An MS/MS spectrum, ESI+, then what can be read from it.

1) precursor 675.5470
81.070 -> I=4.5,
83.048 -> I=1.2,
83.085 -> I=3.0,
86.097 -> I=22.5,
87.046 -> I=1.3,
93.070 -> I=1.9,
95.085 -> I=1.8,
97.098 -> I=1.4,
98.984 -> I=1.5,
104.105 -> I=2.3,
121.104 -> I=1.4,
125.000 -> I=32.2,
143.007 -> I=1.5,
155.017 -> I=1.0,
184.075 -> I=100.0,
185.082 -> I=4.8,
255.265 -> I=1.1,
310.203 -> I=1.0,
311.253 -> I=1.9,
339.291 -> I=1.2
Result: Level 3: SM 32:1;O2 | C37H75N2O6P | [M+H]+. Only the total of carbons and double bonds is known. Retention 273 s.

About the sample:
Organisms in the study include: Mus musculus, Trypanosoma cruzi
Mass spectrometer: maXis
Study: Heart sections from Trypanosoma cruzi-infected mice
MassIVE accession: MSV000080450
